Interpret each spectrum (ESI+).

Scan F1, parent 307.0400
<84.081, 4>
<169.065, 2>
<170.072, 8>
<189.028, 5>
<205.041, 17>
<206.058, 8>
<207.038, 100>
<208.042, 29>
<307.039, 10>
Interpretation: Unknown. Eluted at 0.6 min.

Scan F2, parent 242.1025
<55.055, 11> <C4H7+>
<59.050, 2>
<70.065, 4> <C4H8N+>
<82.065, 4> <C5H8N+>
<83.049, 6> <C5H7O+>
<84.081, 7> <C5H10N+>
<85.029, 3>
<101.060, 25> <C5H9O2+>
<112.039, 5> <C5H6NO2+>
<124.039, 31> <C6H6NO2+>
<125.023, 2>
<126.055, 6> <C6H8NO2+>
<134.096, 8> <C9H12N+>
<142.050, 8> <C6H8NO3+>
<152.070, 3>
<162.055, 4>
<162.091, 13> <C10H12NO+ (CH4O4 lost)>
<164.070, 5> <C9H10NO2+ (C2H6O3 lost)>
<178.086, 3>
<178.099, 3>
<196.094, 6>
<198.112, 2>
<206.079, 13>
<224.091, 100> <C11H14NO4+ (H2O lost)>
<225.095, 7>
<242.101, 56> <C11H16NO5+ precursor>
Interpretation: Ion formula C11H16NO5+; adduct and structure open. Eluted at 0.4 min.

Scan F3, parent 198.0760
<55.055, 4> <C4H7+>
<70.065, 4> <C4H8N+>
<83.049, 2>
<84.045, 3> <C4H6NO+>
<84.081, 5> <C5H10N+>
<87.044, 54> <C4H7O2+>
<96.044, 12> <C5H6NO+>
<97.048, 6>
<101.060, 5> <C5H9O2+ (C4H3NO2 lost)>
<102.063, 4>
<108.044, 6> <C6H6NO+ (C3H6O3 lost)>
<110.060, 3> <C6H8NO+ (C3H4O3 lost)>
<110.071, 3>
<112.039, 54> <C5H6NO2+ (C4H6O2 lost)>
<124.076, 2>
<126.055, 7> <C6H8NO2+ (C3H4O2 lost)>
<134.060, 8> <C8H8NO+ (CH2O2 + H2O lost)>
<136.039, 14> <C7H6NO2+ (C2H6O2 lost)>
<136.076, 3> <C8H10NO+ (CH2O3 lost)>
<138.055, 4> <C7H8NO2+ (C2H4O2 lost)>
<138.066, 6>
<152.071, 15> <C8H10NO2+ (CH2O2 lost)>
<152.082, 3>
<152.107, 2>
<153.102, 2>
<154.050, 63> <C7H8NO3+ (C2H4O lost)>
<155.053, 2>
<156.975, 2>
<162.055, 10> <C9H8NO2+ (2 H2O lost)>
<174.985, 2>
<179.081, 3>
<179.991, 11>
<180.065, 21> <C9H10NO3+ (H2O lost)>
<180.100, 3>
<181.097, 2>
<198.076, 100> <C9H12NO4+ precursor>
Interpretation: Ion formula C9H12NO4+; adduct and structure open. Eluted at 0.4 min.
Structure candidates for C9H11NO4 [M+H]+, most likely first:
- CC(O)C1C(=O)N2C(C(=O)O)=CCC12: 37%
- other: 63%

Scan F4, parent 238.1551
<55.055, 14> <C4H7+>
<58.066, 100> <C3H8N+>
<70.066, 6> <C4H8N+>
<72.081, 49> <C4H10N+>
<83.049, 5> <C5H7O+>
<84.081, 15> <C5H10N+>
<87.044, 6> <C4H7O2+>
<101.060, 25> <C5H9O2+>
<101.107, 50> <C5H13N2+>
<124.087, 4> <C6H10N3+>
<130.087, 4> <C6H12NO2+>
<132.081, 15> <C9H10N+>
<136.061, 10>
<138.055, 38> <C7H8NO2+>
<150.055, 37> <C8H8NO2+ (C4H12N2 lost)>
<152.071, 6> <C8H10NO2+ (C4H10N2 lost)>
<164.070, 8> <C9H10NO2+ (C3H10N2 lost)>
<176.070, 34>
<192.068, 5>
<192.103, 3>
<193.098, 5> <C10H13N2O2+ (C2H7N lost)>
<195.003, 8>
<221.128, 11> <C12H17N2O2+ (NH3 lost)>
<238.152, 17> <C12H20N3O2+ precursor>
Interpretation: Ion formula C12H20N3O2+; adduct and structure open. Eluted at 0.3 min.

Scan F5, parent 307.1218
<70.065, 4>
<84.081, 43> <C5H10N+>
<122.071, 45> <C6H8N3+>
<130.086, 5> <C6H12NO2+>
<132.084, 92> <C6H14NS+>
<133.087, 2>
<144.048, 40> <C6H10NOS+>
<164.082, 100> <C8H10N3O+>
Interpretation: Ion C14H19N4O2S+, likely [M]+ of C14H19N4O2S; structure open. Eluted at 0.4 min.
Structure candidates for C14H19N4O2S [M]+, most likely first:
- CC(=O)OCCc1sc[n+](Cc2cnc(C)nc2N)c1C: 23%
- CC(=O)Nc1nc(C)ncc1C[n+]1csc(CCO)c1C (in silico): 13%
- CC(=O)Nc1ccc(C[n+]2csc(CCO)c2C)c(N)n1: 4%
- other: 60%

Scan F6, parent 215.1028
<55.055, 5> <C4H7+>
<69.070, 4> <C5H9+>
<70.065, 64> <C4H8N+>
<72.081, 59> <C4H10N+>
<84.044, 4> <C4H6NO+>
<84.081, 33> <C5H10N+>
<84.960, 5>
<86.096, 24> <C5H12N+>
<87.044, 5> <C4H7O2+>
<98.060, 5> <C5H8NO+>
<100.076, 16> <C5H10NO+>
<101.060, 14> <C5H9O2+>
<112.039, 5> <C5H6NO2+>
<112.112, 13> <C7H14N+>
<114.056, 5> <C5H8NO2+>
<115.087, 6> <C5H11N2O+>
<116.071, 100> <C5H10NO2+ (C4H5NO2 lost)>
<118.086, 4> <C5H12NO2+ (C4H3NO2 lost)>
<124.076, 8> <C7H10NO+ (C2H5NO3 lost)>
<126.055, 4> <C6H8NO2+ (C3H7NO2 lost)>
<126.092, 30> <C7H12NO+ (C2H3NO3 lost)>
<142.086, 5> <C7H12NO2+ (C2H3NO2 lost)>
<152.071, 6> <C8H10NO2+ (CH5NO2 lost)>
<154.086, 7> <C8H12NO2+ (CH3NO2 lost)>
<168.066, 5> <C8H10NO3+ (CH5NO lost)>
<168.114, 6>
<169.132, 5>
<170.081, 7> <C8H12NO3+ (CH3NO lost)>
<172.098, 5> <C8H14NO3+ (HNCO lost)>
<178.098, 5>
<196.061, 6>
<196.108, 7>
<197.094, 5>
<198.076, 94> <C9H12NO4+ (NH3 lost)>
<198.112, 38>
<215.105, 8>
Interpretation: Ion C9H15N2O4+, likely [M+H]+ of C9H14N2O4; structure open. Eluted at 0.5 min.
Structure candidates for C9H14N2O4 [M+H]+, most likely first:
- NC(=O)CCC(=O)N1CCCC1C(=O)O (in silico): 16%
- other: 84%

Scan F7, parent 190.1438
<55.055, 14> <C4H7+>
<70.065, 6> <C4H8N+>
<72.081, 17> <C4H10N+>
<82.065, 3> <C5H8N+>
<83.049, 6> <C5H7O+>
<84.081, 22> <C5H10N+>
<85.029, 2> <C4H5O2+>
<85.065, 2> <C5H9O+>
<86.060, 3> <C4H8NO+>
<86.096, 11> <C5H12N+>
<87.044, 8> <C4H7O2+>
<90.091, 8> <C4H12NO+>
<95.060, 2>
<98.060, 2> <C5H8NO+ (C4H12O2 lost)>
<98.096, 2> <C6H12N+ (C3H8O3 lost)>
<100.076, 10> <C5H10NO+ (C4H10O2 lost)>
<101.060, 30> <C5H9O2+ (C4H11NO lost)>
<112.076, 27> <C6H10NO+ (C3H10O2 lost)>
<116.071, 2> <C5H10NO2+ (C4H10O lost)>
<120.081, 3> <C8H10N+ (CH10O3 lost)>
<126.091, 7> <C7H12NO+ (C2H8O2 lost)>
<126.128, 6> <C8H16N+ (CH2O2 + H2O lost)>
<130.051, 2>
<130.086, 14> <C6H12NO2+ (C3H8O lost)>
<144.102, 16> <C7H14NO2+ (C2H6O lost)>
<144.138, 22> <C8H18NO+ (CH2O2 lost)>
<145.040, 2>
<145.065, 2>
<154.086, 2>
<154.123, 33> <C9H16NO+ (2 H2O lost)>
<154.942, 2>
<162.055, 2>
<172.097, 7>
<172.133, 28> <C9H18NO2+ (H2O lost)>
<172.952, 7>
<190.144, 100> <C9H20NO3+ precursor>
Interpretation: Ion C9H20NO3+, likely [M+H]+ of C9H19NO3; structure open. Eluted at 0.4 min.
Structure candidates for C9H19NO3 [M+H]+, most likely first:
- CC(O)C(C)NCCCCC(=O)O (in silico): 8%
- 5-(4-hydroxybutylamino)pentanoic acid, O=C(O)CCCCNCCCCO: 7%
- other: 85%

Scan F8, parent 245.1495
<55.018, 1>
<55.055, 5> <C4H7+>
<56.050, 1>
<70.065, 11> <C4H8N+>
<71.049, 1>
<72.081, 2> <C4H10N+>
<82.065, 1>
<83.049, 2> <C5H7O+>
<84.081, 11> <C5H10N+>
<85.028, 1>
<87.044, 2> <C4H7O2+>
<100.076, 39> <C5H10NO+>
<101.060, 16> <C5H9O2+>
<102.091, 3> <C5H12NO+>
<112.076, 1>
<112.112, 1>
<114.092, 1>
<116.071, 3> <C5H10NO2+>
<118.086, 17> <C5H12NO2+>
<127.039, 1>
<127.087, 2>
<128.070, 6> <C6H10NO2+>
<128.107, 3> <C7H14NO+>
<130.086, 4> <C6H12NO2+>
<135.044, 1>
<145.097, 6> <C6H13N2O2+>
<146.027, 2>
<146.092, 4>
<164.071, 1>
<173.131, 1>
<186.077, 2>
<186.112, 2> <C9H16NO3+ (C2H5NO lost)>
<200.128, 5> <C10H18NO3+ (CH3NO lost)>
<216.221, 1>
<227.139, 2> <C11H19N2O3+ (H2O lost)>
<245.149, 100> <C11H21N2O4+ precursor>
Interpretation: Ion formula C11H21N2O4+; adduct and structure open. Eluted at 0.5 min.

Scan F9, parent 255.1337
<55.055, 5> <C4H7+>
<60.081, 5> <C3H10N+>
<70.065, 21> <C4H8N+>
<82.065, 5> <C5H8N+>
<84.081, 38> <C5H10N+>
<87.026, 10>
<87.044, 18> <C4H7O2+>
<101.060, 15> <C5H9O2+>
<110.071, 10>
<116.070, 10> <C5H10NO2+>
<126.055, 18> <C6H8NO2+>
<128.071, 5> <C6H10NO2+>
<130.086, 6> <C6H12NO2+>
<133.032, 40>
<138.055, 9> <C7H8NO2+>
<139.049, 18> <C6H7N2O2+>
<150.055, 10> <C8H8NO2+>
<151.063, 56> <C8H9NO2+•>
<152.071, 11> <C8H10NO2+>
<153.066, 10>
<154.050, 10> <C7H8NO3+>
<155.081, 12> <C7H11N2O2+>
<168.066, 11> <C8H10NO3+ (C4H9NO lost)>
<169.097, 8> <C8H13N2O2+ (C4H6O2 lost)>
<178.098, 5>
<191.118, 11> <C11H15N2O+ (CH2O2 + H2O lost)>
<195.113, 5> <C10H15N2O2+ (C2H4O2 lost)>
<196.071, 18>
<208.060, 6>
<210.075, 5>
<210.112, 10> <C11H16NO3+ (CH3NO lost)>
<227.139, 10> <C11H19N2O3+ (CO lost)>
<237.123, 11> <C12H17N2O3+ (H2O lost)>
<238.071, 5>
<238.108, 11> <C12H16NO4+ (NH3 lost)>
<255.135, 100> <C12H19N2O4+ precursor>
Interpretation: Ion C12H19N2O4+, likely [M+H]+ of C12H18N2O4; structure open. Likely class: Carboxylic acids and derivatives. Eluted at 0.4 min.
Structure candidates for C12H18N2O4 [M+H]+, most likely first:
- Pyridosine, Cc1cc(=O)c(O)cn1CCCCC(N)C(=O)O: 17%
- Furosine, NC(CCCCNCC(=O)c1ccco1)C(=O)O: 7%
- Cc1c(O)c(=O)ccn1CCCCC(N)C(=O)O: 4%
- other: 72%

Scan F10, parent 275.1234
<70.065, 60> <C4H8N+>
<84.045, 4> <C4H6NO+>
<84.081, 36> <C5H10N+>
<86.060, 4>
<86.096, 3>
<98.060, 3>
<100.076, 8> <C5H10NO+>
<101.023, 3>
<101.060, 10> <C5H9O2+>
<112.076, 100> <C6H10NO+>
<113.000, 3>
<115.087, 9> <C5H11N2O+>
<116.070, 8> <C5H10NO2+>
<118.086, 4> <C5H12NO2+>
<121.029, 3>
<126.055, 4> <C6H8NO2+>
<126.091, 3>
<128.071, 4>
<129.102, 3>
<130.050, 4>
<130.086, 22> <C6H12NO2+>
<138.056, 5> <C7H8NO2+>
<140.070, 31> <C7H10NO2+>
<142.086, 2>
<144.102, 5> <C7H14NO2+>
<154.086, 3>
<158.028, 3>
<159.027, 3>
<172.097, 3>
<197.092, 13> <C9H13N2O3+ (C2H6O3 lost)>
<215.104, 4>
<215.175, 5>
<228.124, 3>
<238.107, 3>
<257.115, 3>
<258.135, 3>
Interpretation: Ion C11H19N2O6+, likely [M+H]+ of C11H18N2O6; structure open. Eluted at 0.4 min.
Structure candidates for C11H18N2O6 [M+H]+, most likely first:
- CC(=O)NCCCC(NC(=O)CCC(=O)O)C(=O)O (in silico): 9%
- CC(=O)NC(CCCNC(=O)CCC(=O)O)C(=O)O (in silico): 6%
- other: 85%

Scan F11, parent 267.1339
<55.055, 7> <C4H7+>
<70.066, 2> <C4H8N+>
<82.065, 3> <C5H8N+>
<83.049, 2> <C5H7O+>
<84.081, 7> <C5H10N+>
<84.883, 1>
<87.044, 1> <C4H7O2+>
<101.060, 12> <C5H9O2+>
<122.071, 3>
<124.087, 2>
<136.062, 2>
<150.055, 2> <C8H8NO2+>
<154.087, 3> <C8H12NO2+>
<166.086, 5> <C9H12NO2+>
<167.082, 6> <C8H11N2O2+>
<168.065, 15> <C8H10NO3+ (C5H9NO lost)>
<181.096, 2> <C9H13N2O2+ (C4H6O2 lost)>
<197.055, 2> <C8H9N2O4+ (C5H10 lost)>
<250.108, 2> <C13H16NO4+ (NH3 lost)>
<267.134, 100> <C13H19N2O4+ precursor>
Interpretation: Ion formula C13H19N2O4+; adduct and structure open. Eluted at 0.6 min.

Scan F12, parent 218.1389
<55.055, 5> <C4H7+>
<56.050, 3>
<58.066, 7> <C3H8N+>
<70.065, 7> <C4H8N+>
<72.081, 7> <C4H10N+>
<74.060, 6> <C3H8NO+>
<80.050, 8> <C5H6N+>
<83.049, 6> <C5H7O+>
<84.044, 5> <C4H6NO+>
<84.081, 14> <C5H10N+>
<85.029, 13> <C4H5O2+>
<86.060, 5> <C4H8NO+>
<87.044, 5> <C4H7O2+>
<95.060, 14>
<100.076, 9> <C5H10NO+>
<101.060, 30> <C5H9O2+>
<112.075, 6> <C6H10NO+>
<114.055, 3>
<118.086, 10> <C5H12NO2+>
<126.054, 7>
<128.071, 5> <C6H10NO2+ (C4H10O2 lost)>
<130.087, 10> <C6H12NO2+ (C4H8O2 lost)>
<140.107, 20> <C8H14NO+ (C2H6O3 lost)>
<144.102, 6> <C7H14NO2+ (C3H6O2 lost)>
<158.081, 3>
<158.118, 96> <C8H16NO2+ (C2H4O2 lost)>
<159.065, 3>
<172.042, 7>
<172.097, 9> <C8H14NO3+ (C2H6O lost)>
<172.133, 12> <C9H18NO2+ (CH2O2 lost)>
<172.952, 11>
<174.103, 43>
<182.117, 7> <C10H16NO2+ (2 H2O lost)>
<200.092, 6>
<200.127, 6> <C10H18NO3+ (H2O lost)>
<218.139, 100> <C10H20NO4+ precursor>
Interpretation: Ion formula C10H20NO4+; adduct and structure open. Eluted at 0.4 min.

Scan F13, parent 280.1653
<56.050, 3>
<70.065, 3>
<84.081, 100> <C5H10N+>
<89.006, 2>
<101.060, 3>
<123.079, 3>
<128.071, 2>
<132.081, 6> <C9H10N+>
<138.091, 4>
<143.118, 11> <C7H15N2O+>
<156.102, 6> <C8H14NO2+>
<176.071, 40> <C10H10NO2+>
<220.108, 2>
<235.108, 12> <C12H15N2O3+ (C2H7N lost)>
<262.155, 4> <C14H20N3O2+ (H2O lost)>
<280.165, 12> <C14H22N3O3+ precursor>
Interpretation: Ion formula C14H22N3O3+; adduct and structure open. Eluted at 0.5 min.

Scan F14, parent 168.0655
<55.055, 1> <C4H7+>
<56.965, 2>
<81.045, 2>
<84.081, 2> <C5H10N+ (C3O3 lost)>
<94.065, 3> <C6H8N+ (C2H2O3 lost)>
<95.049, 1> <C6H7O+ (C2H3NO2 lost)>
<95.060, 2>
<96.044, 23> <C5H6NO+ (C3H4O2 lost)>
<98.060, 2> <C5H8NO+ (C3H2O2 lost)>
<106.065, 2> <C7H8N+ (CH2O3 lost)>
<108.044, 2> <C6H6NO+ (C2H4O2 lost)>
<109.076, 1>
<110.060, 2> <C6H8NO+ (C2H2O2 lost)>
<121.028, 1> <C7H5O2+ (CH5NO lost)>
<122.060, 7> <C7H8NO+ (CH2O2 lost)>
<122.071, 2>
<122.096, 1>
<123.055, 2>
<124.039, 16> <C6H6NO2+ (C2H4O lost)>
<124.076, 1> <C7H10NO+ (CO2 lost)>
<126.055, 5> <C6H8NO2+ (C2H2O lost)>
<128.019, 1>
<130.982, 3>
<131.019, 2>
<136.931, 3>
<138.055, 14> <C7H8NO2+ (CH2O lost)>
<139.098, 2>
<140.071, 2> <C7H10NO2+ (CO lost)>
<141.040, 2>
<144.997, 4>
<145.034, 2>
<150.055, 23> <C8H8NO2+ (H2O lost)>
<151.060, 1>
<152.070, 2>
<154.942, 6>
<168.065, 100> <C8H10NO3+ precursor>
Interpretation: Ion formula C8H10NO3+; adduct and structure open. Eluted at 0.3 min.

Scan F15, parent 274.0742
<61.011, 6> <C2H5S+>
<70.065, 13> <C4H8N+>
<84.081, 16> <C5H10N+>
<86.096, 5> <C5H12N+>
<88.039, 3>
<89.042, 5> <C4H9S+>
<100.076, 4>
<101.060, 5> <C5H9O2+>
<104.053, 16> <C4H10NS+>
<112.076, 7> <C6H10NO+>
<116.071, 4>
<130.087, 7> <C6H12NO2+>
<133.032, 38> <C5H9O2S+>
<144.102, 4>
<153.066, 7>
<157.043, 21>
<158.027, 4>
<158.117, 3>
<162.055, 17> <C9H8NO2+>
<164.070, 4> <C9H10NO2+>
<171.077, 19>
<203.901, 3>
<208.061, 6> <C10H10NO4+ (CH6OS lost)>
<210.058, 14> <C10H12NO2S+ (CH2O2 + H2O lost)>
<214.145, 3>
<256.064, 100> <C11H14NO4S+ (H2O lost)>
<274.075, 20> <C11H16NO5S+ precursor>
Interpretation: Ion C11H16NO5S+, likely [M+H]+ of C11H15NO5S; structure open. Likely class: Carboxylic acids and derivatives. Eluted at 0.6 min.
Structure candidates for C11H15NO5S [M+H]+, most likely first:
- CSCCC(NC(=O)c1ccc(CO)o1)C(=O)O (in silico): 16%
- other: 84%

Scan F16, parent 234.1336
<55.055, 9> <C4H7+>
<70.065, 7> <C4H8N+>
<81.034, 6> <C5H5O+>
<83.049, 5> <C5H7O+>
<84.045, 4> <C4H6NO+>
<84.081, 14> <C5H10N+>
<86.096, 23> <C5H12N+>
<87.044, 5> <C4H7O2+>
<95.060, 4>
<98.060, 17> <C5H8NO+>
<99.044, 6> <C5H7O2+>
<100.076, 7> <C5H10NO+>
<101.060, 22> <C5H9O2+>
<102.055, 5> <C4H8NO2+>
<112.075, 8> <C6H10NO+>
<116.070, 14> <C5H10NO2+>
<118.086, 4> <C5H12NO2+>
<123.079, 11>
<128.071, 5> <C6H10NO2+>
<130.086, 9> <C6H12NO2+>
<136.062, 5>
<138.091, 55> <C8H12NO+ (C2H8O4 lost)>
<152.107, 9> <C9H14NO+ (CH6O4 lost)>
<156.102, 4> <C8H14NO2+ (C2H6O3 lost)>
<162.103, 6>
<172.952, 8>
<174.077, 5> <C7H12NO4+ (C3H8O lost)>
<174.112, 12> <C8H16NO3+ (C2H4O2 lost)>
<180.102, 6> <C10H14NO2+ (3 H2O lost)>
<188.128, 8> <C9H18NO3+ (CH2O2 lost)>
<193.930, 7>
<198.112, 34> <C10H16NO3+ (2 H2O lost)>
<211.942, 5>
<216.088, 7>
<216.123, 20> <C10H18NO4+ (H2O lost)>
<234.134, 100> <C10H20NO5+ precursor>
Interpretation: Ion C10H20NO5+, likely [M+H]+ of C10H19NO5; structure open. Eluted at 0.4 min.

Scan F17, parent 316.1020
<60.045, 22> <C2H6NO+>
<70.065, 24>
<81.034, 8>
<84.081, 24>
<85.028, 18> <C4H5O2+>
<95.049, 8> <C6H7O+>
<96.044, 11> <C5H6NO+>
<106.065, 11> <C7H8N+>
<107.049, 9>
<110.060, 11> <C6H8NO+>
<120.044, 14> <C7H6NO+>
<121.028, 100> <C7H5O2+>
<122.061, 17> <C7H8NO+>
<122.071, 27>
<123.044, 14> <C7H7O2+>
<132.044, 11> <C8H6NO+>
<134.060, 12>
<136.039, 16> <C7H6NO2+>
<138.055, 18> <C7H8NO2+>
<150.055, 43> <C8H8NO2+>
<151.039, 74> <C8H7O3+>
<152.071, 11> <C8H10NO2+>
<166.050, 19> <C8H8NO3+>
<167.034, 41> <C8H7O4+>
<168.065, 16> <C8H10NO3+>
<178.050, 31> <C9H8NO3+>
<179.034, 76> <C9H7O4+>
<182.045, 19> <C8H8NO4+>
<196.060, 42> <C9H10NO4+>
<197.045, 33> <C9H9O5+>
<214.071, 12> <C9H12NO5+>
<251.097, 9>
<256.083, 9> <C11H14NO6+ (C2H4O2 lost)>
<257.067, 8>
<274.093, 8> <C11H16NO7+ (C2H2O lost)>
<316.105, 34> <C13H18NO8+ precursor>
Interpretation: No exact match. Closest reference: N-acetylneuraminate, CC(=O)NC1C(O)CC(O)(C(=O)O)OC1C(O)C(O)CO ([M+H-2H2O]+ 274.0921), shifted by +42.0106 (+C2H2O). That gives C13H18NO8+. Treat the relationship as a lead only. Eluted at 0.4 min.

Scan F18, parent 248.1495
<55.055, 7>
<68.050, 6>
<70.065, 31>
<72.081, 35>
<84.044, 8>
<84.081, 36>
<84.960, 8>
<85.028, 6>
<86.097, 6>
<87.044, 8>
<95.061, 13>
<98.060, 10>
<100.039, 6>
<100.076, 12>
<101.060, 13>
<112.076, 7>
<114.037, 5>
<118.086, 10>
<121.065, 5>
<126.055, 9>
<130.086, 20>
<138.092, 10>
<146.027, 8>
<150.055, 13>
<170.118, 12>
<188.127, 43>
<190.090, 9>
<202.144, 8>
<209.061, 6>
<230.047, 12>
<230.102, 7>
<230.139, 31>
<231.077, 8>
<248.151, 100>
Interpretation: Unassigned. Eluted at 0.5 min.

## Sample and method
Organism: Mus musculus
Acquired on: Q Exactive
Time: surgery
Strain: C57BL/6N
Material: stool
Treatment: BBS (control)
Extract: methanol-water (1:1)
Latitude and longitude as deposited: 42.06 N, 87.67 W
Sleep: sleep deprivation
Method: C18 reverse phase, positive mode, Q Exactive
Dataset: ONR Primary - Stool
Accession: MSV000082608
